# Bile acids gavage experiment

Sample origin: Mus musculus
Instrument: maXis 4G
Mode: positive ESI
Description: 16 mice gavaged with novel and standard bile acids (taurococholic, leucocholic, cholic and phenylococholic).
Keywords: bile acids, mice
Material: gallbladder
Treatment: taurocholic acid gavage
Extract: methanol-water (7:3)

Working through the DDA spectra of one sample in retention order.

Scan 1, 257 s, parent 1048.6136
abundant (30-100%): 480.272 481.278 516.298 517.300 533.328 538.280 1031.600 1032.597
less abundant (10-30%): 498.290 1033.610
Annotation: Ion formula C52H94N3O14S2+; adduct and structure open. This ion alone may not settle the call.
Peak formulas, by exact mass: m/z 1031.600 C52H91N2O14S2+ (loss of NH3)

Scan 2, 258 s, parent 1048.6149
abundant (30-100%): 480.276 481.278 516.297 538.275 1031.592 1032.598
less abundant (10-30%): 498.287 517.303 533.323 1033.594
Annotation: Ion formula C52H94N3O14S2+; adduct and structure open. This ion alone may not settle the call.
Peak formulas, by exact mass: m/z 1031.592 C52H91N2O14S2+ (loss of NH3)

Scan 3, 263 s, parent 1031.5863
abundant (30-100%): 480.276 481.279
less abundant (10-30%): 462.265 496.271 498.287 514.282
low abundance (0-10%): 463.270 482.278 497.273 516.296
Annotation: Ion formula C52H91N2O14S2+; adduct and structure open.

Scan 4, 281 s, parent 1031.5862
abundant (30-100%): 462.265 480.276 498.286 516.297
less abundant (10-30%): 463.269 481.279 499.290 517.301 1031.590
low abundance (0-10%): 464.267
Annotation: Ion formula C52H91N2O14S2+; adduct and structure open. Likely class: Steroids and steroid derivatives.

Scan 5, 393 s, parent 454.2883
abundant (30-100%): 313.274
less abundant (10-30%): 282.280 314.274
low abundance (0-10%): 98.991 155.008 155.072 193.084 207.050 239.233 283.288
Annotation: Level 3: LPE 16:0 | C21H44NO7P | [M+H]+.
Peak formulas, by exact mass: m/z 313.274 C19H37O3+; m/z 282.280 C18H36NO+; m/z 155.072 C8H11O3+

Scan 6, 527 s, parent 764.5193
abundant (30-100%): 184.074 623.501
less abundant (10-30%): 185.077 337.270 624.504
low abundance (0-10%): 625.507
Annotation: Ion formula C43H75NO8P+; adduct and structure open. Likely class: Glycerophospholipids.
Peak formulas, by exact mass: m/z 184.074 C5H15NO4P+

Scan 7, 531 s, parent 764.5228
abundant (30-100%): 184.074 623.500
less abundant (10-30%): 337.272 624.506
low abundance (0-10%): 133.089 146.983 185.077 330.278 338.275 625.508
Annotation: Ion formula C43H75NO8P+; adduct and structure open. Likely class: Glycerophospholipids.
Peak formulas, by exact mass: m/z 337.272 C21H37O3+; m/z 330.278 C22H36NO+

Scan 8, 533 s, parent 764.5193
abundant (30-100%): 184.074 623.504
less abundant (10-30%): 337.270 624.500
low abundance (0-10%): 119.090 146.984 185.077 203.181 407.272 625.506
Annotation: Ion formula C43H75NO8P+; adduct and structure open.
Peak formulas, by exact mass: m/z 623.504 C41H67O4+; m/z 203.181 C15H23+; m/z 184.074 C5H15NO4P+; m/z 146.984 C4H4O4P+

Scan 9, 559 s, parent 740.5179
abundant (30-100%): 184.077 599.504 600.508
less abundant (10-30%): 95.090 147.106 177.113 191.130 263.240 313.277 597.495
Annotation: Ion formula C41H75NO8P+; adduct and structure open. Likely class: Glycerophospholipids.
Peak formulas, by exact mass: m/z 599.504 C39H67O4+; m/z 263.240 C18H31O+; m/z 184.077 C12H10NO+

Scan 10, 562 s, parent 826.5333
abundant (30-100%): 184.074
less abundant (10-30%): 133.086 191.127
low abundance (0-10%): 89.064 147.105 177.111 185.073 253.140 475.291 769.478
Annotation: Fragments are those of a phosphatidylcholine. Mass fits PC 40:10, C48H76NO8P, as [M+H]+.
Peak formulas, by exact mass: m/z 769.478 C45H70O8P+ (loss of C3H7N); m/z 191.127 C9H19O4+; m/z 184.074 C5H15NO4P+

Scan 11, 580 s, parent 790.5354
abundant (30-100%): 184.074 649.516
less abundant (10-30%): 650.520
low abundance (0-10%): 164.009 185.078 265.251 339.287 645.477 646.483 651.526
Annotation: Ion formula C45H77NO8P+; adduct and structure open. Likely class: Glycerophospholipids.
Peak formulas, by exact mass: m/z 265.251 C18H33O+; m/z 184.074 C5H15NO4P+

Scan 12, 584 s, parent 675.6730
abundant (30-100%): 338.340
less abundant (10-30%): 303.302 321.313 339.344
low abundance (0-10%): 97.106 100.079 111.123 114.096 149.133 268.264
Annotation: Ion formula C44H87N2O2+; adduct and structure open. Likely class: Fatty Acyls.
Peak formulas, by exact mass: m/z 338.340 C22H44NO+; m/z 321.313 C22H41O+; m/z 303.302 C17H39N2O2+; m/z 268.264 C17H34NO+; m/z 149.133 C11H17+

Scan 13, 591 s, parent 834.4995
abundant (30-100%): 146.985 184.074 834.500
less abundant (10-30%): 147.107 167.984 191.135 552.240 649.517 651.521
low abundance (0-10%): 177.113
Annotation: Ion formula C47H74NNaO8P+; adduct and structure open. Likely class: Glycerophospholipids. This ion alone may not settle the call.
Peak formulas, by exact mass: m/z 834.500 C47H74NNaO8P+ (precursor); m/z 146.985 C4H4O4P+

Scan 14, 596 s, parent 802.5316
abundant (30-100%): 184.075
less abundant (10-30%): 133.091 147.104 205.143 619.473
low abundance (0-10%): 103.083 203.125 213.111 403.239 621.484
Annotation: Fragments are those of a phosphatidylcholine. Mass fits PC 38:8, C46H76NO8P, as [M+H]+.
Peak formulas, by exact mass: m/z 213.111 C11H17O4+; m/z 205.143 C10H21O4+

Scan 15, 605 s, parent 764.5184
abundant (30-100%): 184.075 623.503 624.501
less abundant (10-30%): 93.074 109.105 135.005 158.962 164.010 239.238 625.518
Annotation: Ion formula C43H75NO8P+; adduct and structure open. Likely class: Glycerophospholipids.
Peak formulas, by exact mass: m/z 625.518 C41H69O4+; m/z 623.503 C41H67O4+; m/z 239.238 C16H31O+; m/z 164.010 C4H7NO4P+

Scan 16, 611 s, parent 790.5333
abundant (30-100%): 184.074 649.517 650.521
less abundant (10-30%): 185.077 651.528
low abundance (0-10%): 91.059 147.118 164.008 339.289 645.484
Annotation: Ion formula C45H77NO8P+; adduct and structure open.
Peak formulas, by exact mass: m/z 339.289 C21H39O3+; m/z 184.074 C5H15NO4P+; m/z 147.118 C11H15+

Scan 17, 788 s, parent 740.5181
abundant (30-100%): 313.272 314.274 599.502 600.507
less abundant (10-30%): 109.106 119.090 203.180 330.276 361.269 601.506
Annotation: Level 3: PE 36:4 | C41H74NO8P | [M+H]+.
Peak formulas, by exact mass: m/z 600.507 C35H71NO4P+; m/z 599.502 C39H67O4+; m/z 313.272 C19H37O3+; m/z 203.180 C15H23+

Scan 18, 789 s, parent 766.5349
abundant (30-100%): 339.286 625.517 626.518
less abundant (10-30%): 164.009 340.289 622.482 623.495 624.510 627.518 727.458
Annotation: Fragments are those of a phosphatidylethanolamine. Mass fits PE 38:5, C43H76NO8P, as [M+H]+.
Peak formulas, by exact mass: m/z 624.510 C37H71NO4P+
